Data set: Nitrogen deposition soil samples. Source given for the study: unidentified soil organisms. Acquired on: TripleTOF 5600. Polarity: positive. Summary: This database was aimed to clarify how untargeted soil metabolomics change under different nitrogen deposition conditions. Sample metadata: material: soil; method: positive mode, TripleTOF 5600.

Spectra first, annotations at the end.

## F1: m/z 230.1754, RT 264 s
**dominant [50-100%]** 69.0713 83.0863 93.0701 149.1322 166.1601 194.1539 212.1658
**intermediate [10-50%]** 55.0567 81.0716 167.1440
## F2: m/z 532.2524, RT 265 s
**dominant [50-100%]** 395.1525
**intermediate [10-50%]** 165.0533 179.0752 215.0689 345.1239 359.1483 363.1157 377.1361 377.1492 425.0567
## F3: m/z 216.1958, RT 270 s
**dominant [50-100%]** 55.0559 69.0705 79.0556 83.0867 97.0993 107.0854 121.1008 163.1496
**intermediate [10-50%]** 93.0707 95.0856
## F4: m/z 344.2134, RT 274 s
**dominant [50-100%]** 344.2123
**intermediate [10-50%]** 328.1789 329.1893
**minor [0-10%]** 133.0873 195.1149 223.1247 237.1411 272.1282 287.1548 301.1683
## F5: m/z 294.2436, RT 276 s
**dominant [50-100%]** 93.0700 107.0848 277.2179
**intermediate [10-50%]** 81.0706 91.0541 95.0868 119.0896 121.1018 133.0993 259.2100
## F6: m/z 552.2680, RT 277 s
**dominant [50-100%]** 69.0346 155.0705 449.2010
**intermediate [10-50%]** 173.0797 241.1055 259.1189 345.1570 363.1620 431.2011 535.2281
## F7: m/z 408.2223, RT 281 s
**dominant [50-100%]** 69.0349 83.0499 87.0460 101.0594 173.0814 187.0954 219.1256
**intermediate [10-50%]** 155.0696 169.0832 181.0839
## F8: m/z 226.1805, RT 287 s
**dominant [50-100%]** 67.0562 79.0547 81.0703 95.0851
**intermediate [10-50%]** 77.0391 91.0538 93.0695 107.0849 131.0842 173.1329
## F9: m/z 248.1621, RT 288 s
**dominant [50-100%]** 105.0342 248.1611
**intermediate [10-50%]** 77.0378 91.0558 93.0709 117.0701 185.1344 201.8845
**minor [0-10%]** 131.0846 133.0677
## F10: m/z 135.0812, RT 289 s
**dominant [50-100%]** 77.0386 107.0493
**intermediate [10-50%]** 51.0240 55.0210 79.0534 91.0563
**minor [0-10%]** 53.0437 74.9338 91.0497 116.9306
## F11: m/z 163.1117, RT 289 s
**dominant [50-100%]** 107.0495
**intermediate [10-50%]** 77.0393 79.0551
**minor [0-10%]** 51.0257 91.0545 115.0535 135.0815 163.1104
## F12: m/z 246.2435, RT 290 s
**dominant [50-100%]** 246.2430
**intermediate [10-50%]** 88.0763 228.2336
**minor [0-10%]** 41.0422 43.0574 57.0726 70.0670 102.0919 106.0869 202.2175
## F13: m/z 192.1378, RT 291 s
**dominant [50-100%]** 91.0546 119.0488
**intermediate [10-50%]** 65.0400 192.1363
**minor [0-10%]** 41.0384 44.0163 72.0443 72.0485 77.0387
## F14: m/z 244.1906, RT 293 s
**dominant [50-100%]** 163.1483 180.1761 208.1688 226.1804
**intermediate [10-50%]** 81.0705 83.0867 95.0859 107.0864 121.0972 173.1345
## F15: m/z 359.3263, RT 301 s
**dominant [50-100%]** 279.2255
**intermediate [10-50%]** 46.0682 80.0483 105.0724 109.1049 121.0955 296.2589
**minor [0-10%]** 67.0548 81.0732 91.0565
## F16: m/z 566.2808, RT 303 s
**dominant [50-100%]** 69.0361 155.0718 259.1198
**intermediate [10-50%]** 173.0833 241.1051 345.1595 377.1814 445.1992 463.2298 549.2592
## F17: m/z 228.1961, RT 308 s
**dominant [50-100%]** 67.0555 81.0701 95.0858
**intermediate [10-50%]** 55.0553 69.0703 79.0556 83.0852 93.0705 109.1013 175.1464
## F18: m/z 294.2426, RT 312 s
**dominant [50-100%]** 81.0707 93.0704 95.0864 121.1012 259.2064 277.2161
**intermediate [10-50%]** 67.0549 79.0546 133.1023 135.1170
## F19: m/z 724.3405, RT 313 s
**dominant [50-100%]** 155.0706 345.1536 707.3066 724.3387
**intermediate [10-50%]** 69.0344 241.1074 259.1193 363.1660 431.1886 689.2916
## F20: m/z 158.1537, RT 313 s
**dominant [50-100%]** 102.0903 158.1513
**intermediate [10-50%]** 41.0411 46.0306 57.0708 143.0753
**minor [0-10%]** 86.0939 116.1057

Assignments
F1 (230.1754): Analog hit: Dodecanedioic acid | O=C(O)CCCCCCCCCCC(=O)O | [M+H]+ | delta -0.9840 | +HN -O. 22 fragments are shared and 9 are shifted. Likely C12H23NO3, observed as [M+H]+. Suggests O replaced by NH (such as acid to amide). The link is tentative.
Peak formulas, by exact mass: 212.1658 C12H22NO2+ (H2O lost); 194.1539 C12H20NO+ (2 H2O lost); 167.1440 C11H19O+ (CH5NO2 lost); 166.1601 C11H20N+ (CH2O2 + H2O lost); 149.1322 C11H17+ (CH7NO3 lost); 93.0701 C7H9+; 83.0863 C6H11+; 69.0713 C5H9+
F2 (532.2524): Unknown.
F3 (216.1958): Ion formula C12H26NO2+; adduct and structure open.
Peak formulas, by exact mass: 163.1496 C12H19+ (2 H2O + NH3 lost); 121.1008 C9H13+ (C3H13NO2 lost); 107.0854 C8H11+; 95.0856 C7H11+; 93.0707 C7H9+; 83.0867 C6H11+; 79.0556 C6H7+; 69.0705 C5H9+; 55.0559 C4H7+
F4 (344.2134): Ion formula C23H26N3+; adduct and structure open.
Peak formulas, by exact mass: 344.2123 C23H26N3+ (precursor); 328.1789 C22H22N3+ (CH4 lost); 301.1683 C21H21N2+ (C2H5N lost); 287.1548 C20H19N2+ (C3H7N lost); 237.1411 C16H17N2+; 223.1247 C15H15N2+
Possible structures (probability): 30% Methyl violet 2B free base, CN(C)c1ccc(C(=C2C=CC(=N)C=C2)c2ccc(N(C)C)cc2)cc1 as [M+H]+; 8% CNc1ccc(C(=C2C=CC(=[N+](C)C)C=C2)c2ccc(NC)cc2)cc1 as [M]+ (in silico); 62% not listed
F5 (294.2436): Ion formula C18H32NO2+; adduct and structure open.
Peak formulas, by exact mass: 277.2179 C18H29O2+ (NH3 lost); 121.1018 C9H13+; 107.0848 C8H11+; 95.0868 C7H11+; 93.0700 C7H9+; 91.0541 C7H7+; 81.0706 C6H9+
F6 (552.2680): Ion formula C24H42NO13+; adduct and structure open. Likely class: Carboxylic acids and derivatives.
Peak formulas, by exact mass: 449.2010 C20H33O11+; 363.1620 C16H27O9+; 345.1570 C16H25O8+; 259.1189 C12H19O6+; 241.1055 C12H17O5+; 173.0797 C8H13O4+; 155.0705 C8H11O3+; 69.0346 C4H5O+
F7 (408.2223): Ion formula C18H34NO9+; adduct and structure open. Likely class: Carboxylic acids and derivatives.
Peak formulas, by exact mass: 187.0954 C9H15O4+; 173.0814 C8H13O4+; 155.0696 C8H11O3+; 101.0594 C5H9O2+; 83.0499 C5H7O+; 69.0349 C4H5O+
F8 (226.1805): Ion formula C13H24NO2+; adduct and structure open.
Peak formulas, by exact mass: 173.1329 C13H17+ (2 H2O + NH3 lost); 131.0842 C10H11+ (C3H13NO2 lost); 107.0849 C8H11+; 95.0851 C7H11+; 93.0695 C7H9+; 91.0538 C7H7+; 81.0703 C6H9+; 79.0547 C6H7+; 77.0391 C6H5+
F9 (248.1621): Ion formula C13H23NNaO2+; adduct and structure open. Another ion of the same compound would help confirm this.
Peak formulas, by exact mass: 248.1611 C13H23NNaO2+ (precursor); 117.0701 C9H9+; 105.0342 C7H5O+; 93.0709 C7H9+; 91.0558 C7H7+; 77.0378 C6H5+
F10 (135.0812): Ion formula C9H11O+; adduct and structure open.
Peak formulas, by exact mass: 107.0493 C7H7O+ (C2H4 lost); 79.0534 C6H7+ (C3H4O lost); 77.0386 C6H5+ (C3H6O lost); 51.0240 C4H3+ (C5H8O lost)
Possible structures for C9H10O [M+H]+ (probability): 30% anol, CC=Cc1ccc(O)cc1; 70% not listed
F11 (163.1117): Ion formula C11H15O+; adduct and structure open.
Peak formulas, by exact mass: 163.1104 C11H15O+ (precursor); 135.0815 C9H11O+ (C2H4 lost); 107.0495 C7H7O+ (C4H8 lost); 91.0545 C7H7+ (C4H8O lost); 79.0551 C6H7+ (C5H8O lost); 77.0393 C6H5+ (C5H10O lost)
F12 (246.2435): Ion formula C14H32NO2+; adduct and structure open.
Peak formulas, by exact mass: 246.2430 C14H32NO2+ (precursor); 228.2336 C14H30NO+ (H2O lost); 202.2175 C12H28NO+ (C2H4O lost)
F13 (192.1378): Ion formula C12H18NO+; adduct and structure open.
Peak formulas, by exact mass: 192.1363 C12H18NO+ (precursor); 119.0488 C8H7O+ (C4H11N lost); 91.0546 C7H7+; 72.0443 C3H6NO+; 65.0400 C5H5+
F14 (244.1906): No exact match. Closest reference: Brassylic acid, O=C(O)CCCCCCCCCCCC(=O)O ([M+H]+ 245.1747), shifted by -0.9840 (+HN -O). (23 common, 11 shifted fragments) So [M+H]+ of C13H25NO3. Most simply O replaced by NH (such as acid to amide), position undetermined. The link is tentative.
Peak formulas, by exact mass: 226.1804 C13H24NO2+ (H2O lost); 208.1688 C13H22NO+ (2 H2O lost); 180.1761 C12H22N+ (CH2O2 + H2O lost); 163.1483 C12H19+ (CH7NO3 lost); 107.0864 C8H11+; 95.0859 C7H11+; 83.0867 C6H11+; 81.0705 C6H9+
F15 (359.3263): Unassigned.
F16 (566.2808): Ion formula C25H44NO13+; adduct and structure open.
Peak formulas, by exact mass: 549.2592 C25H41O13+ (NH3 lost); 377.1814 C17H29O9+; 259.1198 C12H19O6+; 241.1051 C12H17O5+; 155.0718 C8H11O3+
F17 (228.1961): Ion formula C13H26NO2+; adduct and structure open.
Peak formulas, by exact mass: 109.1013 C8H13+; 95.0858 C7H11+; 93.0705 C7H9+; 83.0852 C6H11+; 81.0701 C6H9+; 79.0556 C6H7+; 69.0703 C5H9+; 67.0555 C5H7+; 55.0553 C4H7+
F18 (294.2426): Ion formula C18H32NO2+; adduct and structure open.
Peak formulas, by exact mass: 277.2161 C18H29O2+ (NH3 lost); 259.2064 C18H27O+ (H2O + NH3 lost); 135.1170 C10H15+; 133.1023 C10H13+; 121.1012 C9H13+; 95.0864 C7H11+; 93.0704 C7H9+; 81.0707 C6H9+; 79.0546 C6H7+; 67.0549 C5H7+
F19 (724.3405): Ion formula C32H54NO17+; adduct and structure open. Likely class: Carboxylic acids and derivatives.
Peak formulas, by exact mass: 724.3387 C32H54NO17+ (precursor); 707.3066 C32H51O17+ (NH3 lost); 431.1886 C20H31O10+; 363.1660 C16H27O9+; 345.1536 C16H25O8+; 259.1193 C12H19O6+; 241.1074 C12H17O5+; 155.0706 C8H11O3+; 69.0344 C4H5O+
F20 (158.1537): Likely formula C9H19NO ([M+H]+, ion C9H20NO+). Likely class: Carboxylic acids and derivatives.
Peak formulas, by exact mass: 116.1057 C6H14NO+ (C3H6 lost); 102.0903 C5H12NO+ (C4H8 lost); 57.0708 C4H9+
